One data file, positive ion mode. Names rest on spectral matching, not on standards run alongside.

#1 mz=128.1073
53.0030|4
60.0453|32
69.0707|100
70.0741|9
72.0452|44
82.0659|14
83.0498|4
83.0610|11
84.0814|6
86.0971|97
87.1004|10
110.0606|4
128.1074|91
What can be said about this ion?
The ion is C7H14NO+. Estimated probability 1.00. Observed at 1.4 min.
Fragment ions: m/z 53.0030 C3HO+ (C4H13N lost) | m/z 60.0453 C2H6NO+ (C5H8 lost) | m/z 69.0707 C5H9+ (C2H5NO lost) | m/z 72.0452 C3H6NO+ (C4H8 lost) | m/z 82.0659 C5H8N+ (C2H6O lost) | m/z 84.0814 C5H10N+ (C2H4O lost) | m/z 86.0971 C5H12N+ (C2H2O lost) | m/z 128.1074 precursor

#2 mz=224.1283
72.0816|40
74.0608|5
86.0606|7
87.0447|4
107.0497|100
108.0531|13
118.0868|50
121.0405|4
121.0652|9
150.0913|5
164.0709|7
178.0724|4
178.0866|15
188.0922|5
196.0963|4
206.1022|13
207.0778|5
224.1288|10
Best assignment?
The ion is C12H18NO3+. Estimated probability 1.00. Observed at 1.3 min.
Fragment ions: m/z 72.0816 C4H10N+ | m/z 74.0608 C3H8NO+ | m/z 86.0606 C4H8NO+ | m/z 87.0447 C4H7O2+ | m/z 107.0497 C7H7O+ | m/z 118.0868 C5H12NO2+ | m/z 121.0652 C8H9O+ | m/z 150.0913 C9H12NO+ (C3H6O2 lost) | m/z 164.0709 C9H10NO2+ (C3H8O lost) | m/z 178.0866 C10H12NO2+ (C2H6O lost) | m/z 224.1288 precursor

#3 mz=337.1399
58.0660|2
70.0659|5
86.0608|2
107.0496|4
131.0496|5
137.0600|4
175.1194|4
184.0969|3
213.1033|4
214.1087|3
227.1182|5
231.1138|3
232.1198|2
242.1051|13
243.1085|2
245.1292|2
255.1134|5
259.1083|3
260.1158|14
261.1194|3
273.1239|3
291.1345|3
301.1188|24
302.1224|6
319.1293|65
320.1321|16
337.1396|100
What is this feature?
Likely formula C16H20N2O6 ([M+H]+, ion C16H21N2O6+). Estimated probability 0.84. Observed at 1.3 min.
Fragment ions: m/z 70.0659 C4H8N+ | m/z 107.0496 C7H7O+ | m/z 131.0496 C9H7O+ | m/z 137.0600 C8H9O2+ | m/z 184.0969 C9H14NO3+ | m/z 213.1033 C13H13N2O+ | m/z 214.1087 C10H16NO4+ | m/z 227.1182 C14H15N2O+ | m/z 231.1138 C13H15N2O2+ | m/z 242.1051 C14H14N2O2+• | m/z 255.1134 C15H15N2O2+ (CH6O4 lost) | m/z 259.1083 C14H15N2O3+ (C2H6O3 lost) | m/z 260.1158 C14H16N2O3+• | m/z 273.1239 C15H17N2O3+ (CH2O2 + H2O lost) | m/z 291.1345 C15H19N2O4+ (CH2O2 lost) | m/z 301.1188 C16H17N2O4+ (2 H2O lost) | m/z 319.1293 C16H19N2O5+ (H2O lost) | m/z 337.1396 precursor

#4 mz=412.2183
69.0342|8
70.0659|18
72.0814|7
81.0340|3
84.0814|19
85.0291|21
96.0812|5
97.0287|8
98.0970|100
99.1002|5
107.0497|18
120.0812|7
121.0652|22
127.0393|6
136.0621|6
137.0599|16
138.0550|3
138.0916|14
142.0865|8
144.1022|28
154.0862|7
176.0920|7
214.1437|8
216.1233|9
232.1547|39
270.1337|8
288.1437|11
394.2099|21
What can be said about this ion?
The ion is best explained as C17H34NO10+. Observed at 1.3 min.
Fragment ions: m/z 69.0342 C4H5O+ | m/z 70.0659 C4H8N+ | m/z 72.0814 C4H10N+ | m/z 84.0814 C5H10N+ | m/z 85.0291 C4H5O2+ | m/z 96.0812 C6H10N+ | m/z 97.0287 C5H5O2+ | m/z 98.0970 C6H12N+ | m/z 107.0497 C7H7O+ | m/z 120.0812 C8H10N+ | m/z 121.0652 C8H9O+ | m/z 127.0393 C6H7O3+ | m/z 137.0599 C8H9O2+ | m/z 138.0916 C8H12NO+ | m/z 142.0865 C7H12NO2+ | m/z 144.1022 C7H14NO2+ | m/z 154.0862 C8H12NO2+ | m/z 176.0920 C7H14NO4+ | m/z 214.1437 C11H20NO3+ | m/z 216.1233 C10H18NO4+ | m/z 232.1547 C11H22NO4+ | m/z 394.2099 C17H32NO9+ (H2O lost)

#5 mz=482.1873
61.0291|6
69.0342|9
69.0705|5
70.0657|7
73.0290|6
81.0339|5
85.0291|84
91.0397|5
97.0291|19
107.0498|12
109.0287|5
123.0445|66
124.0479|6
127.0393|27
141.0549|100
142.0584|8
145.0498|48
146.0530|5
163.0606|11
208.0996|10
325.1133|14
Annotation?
The ion is C19H32NO13+. Likely class: Organooxygen compounds. Estimated probability 0.98. Observed at 1.3 min.
Fragment ions: m/z 61.0291 C2H5O2+ | m/z 69.0342 C4H5O+ | m/z 69.0705 C5H9+ | m/z 73.0290 C3H5O2+ | m/z 81.0339 C5H5O+ | m/z 85.0291 C4H5O2+ | m/z 91.0397 C3H7O3+ | m/z 97.0291 C5H5O2+ | m/z 107.0498 C7H7O+ | m/z 109.0287 C6H5O2+ | m/z 123.0445 C7H7O2+ | m/z 127.0393 C6H7O3+ | m/z 141.0549 C7H9O3+ | m/z 145.0498 C6H9O4+ | m/z 163.0606 C6H11O5+ | m/z 325.1133 C12H21O10+

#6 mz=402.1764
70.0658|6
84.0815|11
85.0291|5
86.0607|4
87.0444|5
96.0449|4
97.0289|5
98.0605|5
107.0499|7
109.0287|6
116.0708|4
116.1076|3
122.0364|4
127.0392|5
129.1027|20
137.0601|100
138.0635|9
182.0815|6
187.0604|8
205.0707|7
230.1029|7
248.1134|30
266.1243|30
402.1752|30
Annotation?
The ion is C18H28NO9+. Estimated probability 0.96. Observed at 1.5 min.
Fragment ions: m/z 70.0658 C4H8N+ | m/z 84.0815 C5H10N+ | m/z 85.0291 C4H5O2+ | m/z 86.0607 C4H8NO+ | m/z 87.0444 C4H7O2+ | m/z 96.0449 C5H6NO+ | m/z 97.0289 C5H5O2+ | m/z 98.0605 C5H8NO+ | m/z 107.0499 C7H7O+ | m/z 109.0287 C6H5O2+ | m/z 127.0392 C6H7O3+ | m/z 137.0601 C8H9O2+ | m/z 182.0815 C9H12NO3+ | m/z 187.0604 C8H11O5+ | m/z 205.0707 C8H13O6+ | m/z 230.1029 C10H16NO5+ | m/z 248.1134 C10H18NO6+ | m/z 266.1243 C10H20NO7+ | m/z 402.1752 precursor

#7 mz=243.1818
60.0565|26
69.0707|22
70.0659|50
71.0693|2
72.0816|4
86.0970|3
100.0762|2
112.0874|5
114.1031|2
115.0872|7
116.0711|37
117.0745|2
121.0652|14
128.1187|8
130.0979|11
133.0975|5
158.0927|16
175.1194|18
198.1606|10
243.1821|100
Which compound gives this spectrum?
The ion is C11H23N4O2+. Likely class: Carboxylic acids and derivatives. Estimated probability 0.94. Observed at 1.4 min.
Fragment ions: m/z 69.0707 C5H9+ | m/z 70.0659 C4H8N+ | m/z 72.0816 C4H10N+ | m/z 86.0970 C5H12N+ | m/z 112.0874 C5H10N3+ | m/z 114.1031 C5H12N3+ | m/z 115.0872 C5H11N2O+ | m/z 116.0711 C5H10NO2+ | m/z 121.0652 C8H9O+ | m/z 128.1187 C6H14N3+ | m/z 130.0979 C5H12N3O+ | m/z 133.0975 C5H13N2O2+ | m/z 158.0927 C6H12N3O2+ (C5H11N lost) | m/z 175.1194 C6H15N4O2+ (C5H8 lost) | m/z 198.1606 C10H20N3O+ (CH3NO lost) | m/z 243.1821 precursor

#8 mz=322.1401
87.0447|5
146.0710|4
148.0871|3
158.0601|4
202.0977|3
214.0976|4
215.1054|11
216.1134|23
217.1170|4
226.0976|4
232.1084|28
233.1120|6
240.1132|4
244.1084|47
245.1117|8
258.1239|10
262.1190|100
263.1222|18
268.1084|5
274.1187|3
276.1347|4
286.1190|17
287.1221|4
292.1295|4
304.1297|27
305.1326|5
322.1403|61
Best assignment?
Likely formula C15H19N3O5 ([M+H]+, ion C15H20N3O5+). Estimated probability 0.98. Observed at 1.3 min.
Fragment ions: m/z 87.0447 C4H7O2+ | m/z 146.0710 C8H8N3+ | m/z 215.1054 C12H13N3O+• | m/z 216.1134 C12H14N3O+ | m/z 226.0976 C13H12N3O+ (C2H8O4 lost) | m/z 232.1084 C12H14N3O2+ (C3H6O3 lost) | m/z 240.1132 C14H14N3O+ (CH6O4 lost) | m/z 244.1084 C13H14N3O2+ (C2H6O3 lost) | m/z 258.1239 C14H16N3O2+ (CH2O2 + H2O lost) | m/z 262.1190 C13H16N3O3+ (C2H4O2 lost) | m/z 268.1084 C15H14N3O2+ (3 H2O lost) | m/z 286.1190 C15H16N3O3+ (2 H2O lost) | m/z 292.1295 C14H18N3O4+ (CH2O lost) | m/z 304.1297 C15H18N3O4+ (H2O lost) | m/z 322.1403 precursor

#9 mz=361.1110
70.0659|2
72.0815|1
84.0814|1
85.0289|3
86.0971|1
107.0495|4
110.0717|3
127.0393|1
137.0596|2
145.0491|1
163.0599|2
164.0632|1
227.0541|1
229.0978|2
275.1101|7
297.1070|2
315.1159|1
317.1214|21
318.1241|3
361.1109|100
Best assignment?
Likely formula C13H22O10 ([M+Na]+, ion C13H22NaO10+). Estimated probability 0.96. Observed at 1.4 min.
Fragment ions: m/z 85.0289 C4H5O2+ | m/z 107.0495 C7H7O+ | m/z 127.0393 C6H7O3+ | m/z 137.0596 C8H9O2+ | m/z 163.0599 C6H11O5+ | m/z 317.1214 C12H22NaO8+ (CO2 lost) | m/z 361.1109 precursor

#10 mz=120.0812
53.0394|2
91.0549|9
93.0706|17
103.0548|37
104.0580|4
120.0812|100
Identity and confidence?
The ion is C8H10N+. May be an in-source fragment. Estimated probability 1.00. Observed at 1.4 min.
Fragment ions: m/z 53.0394 C4H5+ (C4H5N lost) | m/z 91.0549 C7H7+ (CH3N lost) | m/z 93.0706 C7H9+ (HCN lost) | m/z 103.0548 C8H7+ (NH3 lost) | m/z 120.0812 precursor

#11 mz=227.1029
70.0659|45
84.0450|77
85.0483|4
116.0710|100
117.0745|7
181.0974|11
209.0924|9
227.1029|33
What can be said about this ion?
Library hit: PyroGlu-Pro; C10H14N2O4; [M+H]+; C1CC(=O)NC1C(=O)N1CCCC1C(=O)O. Regioisomers cannot be ruled out by MS2. Class: Organic acids and derivatives / Carboxylic acids and derivatives. Observed at 1.3 min.
Fragment ions: m/z 70.0659 C4H8N+ pyrrolinium (proline/pyrrolidine immonium) | m/z 84.0450 C4H6NO+ (piece *C1CCC(=O)N1) | m/z 116.0710 C5H10NO2+ | m/z 181.0974 C9H13N2O2+ (CH2O2 lost) | m/z 209.0924 C10H13N2O3+ (H2O lost) | m/z 227.1029 precursor

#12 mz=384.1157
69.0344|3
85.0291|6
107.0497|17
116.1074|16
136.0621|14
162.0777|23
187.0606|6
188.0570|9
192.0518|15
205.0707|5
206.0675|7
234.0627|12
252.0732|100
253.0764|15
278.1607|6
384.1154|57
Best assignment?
Formula C14H17N5O8, ion [M+H]+. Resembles S-N6-succinyladenosine (O=C(O)CC(Nc1ncnc2c1ncn2C1OC(CO)C(O)C1O)C(=O)O) but not peak for peak; possibly an isomer. Observed at 1.3 min.
Fragment ions: m/z 85.0291 C4H5O2+ | m/z 136.0621 C5H6N5+ | m/z 252.0732 C9H10N5O4+ | m/z 384.1154 precursor

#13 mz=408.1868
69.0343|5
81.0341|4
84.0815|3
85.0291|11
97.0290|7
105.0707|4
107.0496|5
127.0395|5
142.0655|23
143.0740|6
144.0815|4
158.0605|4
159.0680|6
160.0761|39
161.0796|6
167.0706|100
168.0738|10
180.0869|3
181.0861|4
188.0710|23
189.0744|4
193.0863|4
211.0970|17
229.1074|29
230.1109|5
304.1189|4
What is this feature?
The ion is C17H30NO10+. Estimated probability 1.00. Observed at 1.5 min.
Fragment ions: m/z 69.0343 C4H5O+ | m/z 81.0341 C5H5O+ | m/z 85.0291 C4H5O2+ | m/z 97.0290 C5H5O2+ | m/z 107.0496 C7H7O+ | m/z 127.0395 C6H7O3+ | m/z 160.0761 C10H10NO+ | m/z 167.0706 C9H11O3+ | m/z 188.0710 C11H10NO2+ | m/z 211.0970 C11H15O4+ | m/z 229.1074 C11H17O5+ | m/z 304.1189 C16H18NO5+

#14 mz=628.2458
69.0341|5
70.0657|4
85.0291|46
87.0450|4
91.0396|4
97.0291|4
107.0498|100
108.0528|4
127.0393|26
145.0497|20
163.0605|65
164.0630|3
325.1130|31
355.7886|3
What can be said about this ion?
Likely formula C25H38O17 ([M+NH4]+, ion C25H42NO17+). Likely class: Organooxygen compounds. Estimated probability 1.00. Observed at 1.4 min.
Fragment ions: m/z 69.0341 C4H5O+ | m/z 85.0291 C4H5O2+ | m/z 87.0450 C4H7O2+ | m/z 91.0396 C3H7O3+ | m/z 107.0498 C7H7O+ | m/z 127.0393 C6H7O3+ | m/z 145.0497 C6H9O4+ | m/z 163.0605 C6H11O5+

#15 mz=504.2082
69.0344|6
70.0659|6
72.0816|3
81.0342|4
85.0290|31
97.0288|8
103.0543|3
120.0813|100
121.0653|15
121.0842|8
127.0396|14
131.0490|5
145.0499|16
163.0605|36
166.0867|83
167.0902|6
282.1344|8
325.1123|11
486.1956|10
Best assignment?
Tentative composition C22H34NO12+. Likely class: Carboxylic acids and derivatives. Estimated probability 0.77. Observed at 1.5 min.
Fragment ions: m/z 69.0344 C4H5O+ | m/z 70.0659 C4H8N+ | m/z 85.0290 C4H5O2+ | m/z 97.0288 C5H5O2+ | m/z 120.0813 C8H10N+ | m/z 121.0653 C8H9O+ | m/z 127.0396 C6H7O3+ | m/z 131.0490 C9H7O+ | m/z 145.0499 C6H9O4+ | m/z 163.0605 C6H11O5+ | m/z 166.0867 C9H12NO2+ | m/z 282.1344 C14H20NO5+

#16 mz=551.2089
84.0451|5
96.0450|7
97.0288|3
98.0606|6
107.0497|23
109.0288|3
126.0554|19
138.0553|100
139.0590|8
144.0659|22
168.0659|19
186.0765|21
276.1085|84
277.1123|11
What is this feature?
The ion is C22H35N2O14+. Estimated probability 0.94. Observed at 1.3 min.
Fragment ions: m/z 84.0451 C4H6NO+ | m/z 96.0450 C5H6NO+ | m/z 98.0606 C5H8NO+ | m/z 107.0497 C7H7O+ | m/z 126.0554 C6H8NO2+ | m/z 138.0553 C7H8NO2+ | m/z 144.0659 C6H10NO3+ | m/z 168.0659 C8H10NO3+ | m/z 186.0765 C8H12NO4+ | m/z 276.1085 C11H18NO7+

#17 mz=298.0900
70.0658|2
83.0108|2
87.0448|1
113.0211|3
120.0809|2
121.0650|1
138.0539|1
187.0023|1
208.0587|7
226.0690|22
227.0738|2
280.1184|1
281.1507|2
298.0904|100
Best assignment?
The ion is C11H17NNaO7+. Estimated probability 0.99. Observed at 1.3 min.
Fragment ions: m/z 70.0658 C4H8N+ | m/z 83.0108 C2H4NaO2+ | m/z 113.0211 C3H6NaO3+ | m/z 120.0809 C8H10N+ | m/z 208.0587 C8H11NNaO4+ (C3H6O3 lost) | m/z 226.0690 C8H13NNaO5+ (C3H4O2 lost) | m/z 298.0904 precursor

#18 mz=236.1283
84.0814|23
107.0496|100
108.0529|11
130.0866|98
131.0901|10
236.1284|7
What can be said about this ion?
Likely formula C13H17NO3 ([M+H]+, ion C13H18NO3+). Estimated probability 0.98. Observed at 1.3 min.
Fragment ions: m/z 84.0814 C5H10N+ | m/z 107.0496 C7H7O+ | m/z 130.0866 C6H12NO2+ | m/z 236.1284 precursor

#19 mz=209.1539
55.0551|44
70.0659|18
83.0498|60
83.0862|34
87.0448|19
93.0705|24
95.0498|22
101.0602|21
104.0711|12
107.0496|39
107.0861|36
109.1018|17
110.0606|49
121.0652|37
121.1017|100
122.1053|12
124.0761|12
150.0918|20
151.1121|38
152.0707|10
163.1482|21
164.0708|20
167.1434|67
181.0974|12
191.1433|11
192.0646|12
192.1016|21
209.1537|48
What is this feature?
The ion is best explained as C13H21O2+. Observed at 1.4 min.
Fragment ions: m/z 55.0551 C4H7+ | m/z 83.0498 C5H7O+ | m/z 83.0862 C6H11+ | m/z 87.0448 C4H7O2+ | m/z 93.0705 C7H9+ | m/z 95.0498 C6H7O+ | m/z 101.0602 C5H9O2+ | m/z 107.0496 C7H7O+ | m/z 107.0861 C8H11+ | m/z 109.1018 C8H13+ | m/z 121.0652 C8H9O+ (C5H12O lost) | m/z 121.1017 C9H13+ (C4H8O2 lost) | m/z 151.1121 C10H15O+ (C3H6O lost) | m/z 163.1482 C12H19+ (CH2O2 lost) | m/z 167.1434 C11H19O+ (C2H2O lost) | m/z 191.1433 C13H19O+ (H2O lost) | m/z 209.1537 precursor

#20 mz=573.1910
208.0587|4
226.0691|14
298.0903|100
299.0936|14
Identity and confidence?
Likely formula C11H17NO7 ([2M+Na]+, ion C22H34N2NaO14+). Another ion of the same compound would help confirm this. Estimated probability 0.92. Observed at 1.3 min.
Fragment ions: m/z 208.0587 C8H11NNaO4+ | m/z 226.0691 C8H13NNaO5+ | m/z 298.0903 C11H17NNaO7+

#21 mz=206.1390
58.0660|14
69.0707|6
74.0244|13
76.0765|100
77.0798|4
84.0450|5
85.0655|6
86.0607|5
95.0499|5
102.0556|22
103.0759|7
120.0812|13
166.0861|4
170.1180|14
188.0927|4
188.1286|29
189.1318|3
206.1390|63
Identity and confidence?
Neutral formula C9H19NO4 ([M+H]+); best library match Dexpanthenol, SMILES CC(C)(CO)C(O)C(=O)NCCCO. No standard was run, so an isomer is possible. Observed at 1.4 min.
Fragment ions: m/z 58.0660 C3H8N+ | m/z 69.0707 C5H9+ | m/z 74.0244 C2H4NO2+ | m/z 76.0765 C3H10NO+ | m/z 84.0450 C4H6NO+ | m/z 85.0655 C5H9O+ | m/z 86.0607 C4H8NO+ | m/z 95.0499 C6H7O+ | m/z 102.0556 C4H8NO2+ (piece *C(=O)NCCCO) | m/z 103.0759 C5H11O2+ (piece *C(O)C(C)(C)CO) | m/z 170.1180 C9H16NO2+ (2 H2O lost) | m/z 188.1286 C9H18NO3+ (H2O lost) | m/z 206.1390 precursor

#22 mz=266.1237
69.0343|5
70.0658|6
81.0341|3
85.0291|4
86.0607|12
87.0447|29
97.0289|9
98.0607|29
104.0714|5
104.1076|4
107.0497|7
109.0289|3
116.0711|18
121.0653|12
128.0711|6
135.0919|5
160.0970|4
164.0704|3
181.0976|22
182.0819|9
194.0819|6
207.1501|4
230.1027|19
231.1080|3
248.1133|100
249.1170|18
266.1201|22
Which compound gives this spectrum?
The ion is C10H20NO7+. Likely class: Carboxylic acids and derivatives. Estimated probability 1.00. Observed at 1.5 min.
Fragment ions: m/z 69.0343 C4H5O+ | m/z 70.0658 C4H8N+ | m/z 85.0291 C4H5O2+ | m/z 86.0607 C4H8NO+ | m/z 87.0447 C4H7O2+ | m/z 97.0289 C5H5O2+ | m/z 98.0607 C5H8NO+ | m/z 104.0714 C4H10NO2+ | m/z 104.1076 C5H14NO+ | m/z 107.0497 C7H7O+ | m/z 116.0711 C5H10NO2+ | m/z 121.0653 C8H9O+ | m/z 128.0711 C6H10NO2+ | m/z 182.0819 C9H12NO3+ (CH8O4 lost) | m/z 194.0819 C10H12NO3+ (H8O4 lost) | m/z 230.1027 C10H16NO5+ (2 H2O lost) | m/z 248.1133 C10H18NO6+ (H2O lost)

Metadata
Sample origin: Cyrtopodium glutiniferum
Acquired on: Q Exactive Plus
Preparation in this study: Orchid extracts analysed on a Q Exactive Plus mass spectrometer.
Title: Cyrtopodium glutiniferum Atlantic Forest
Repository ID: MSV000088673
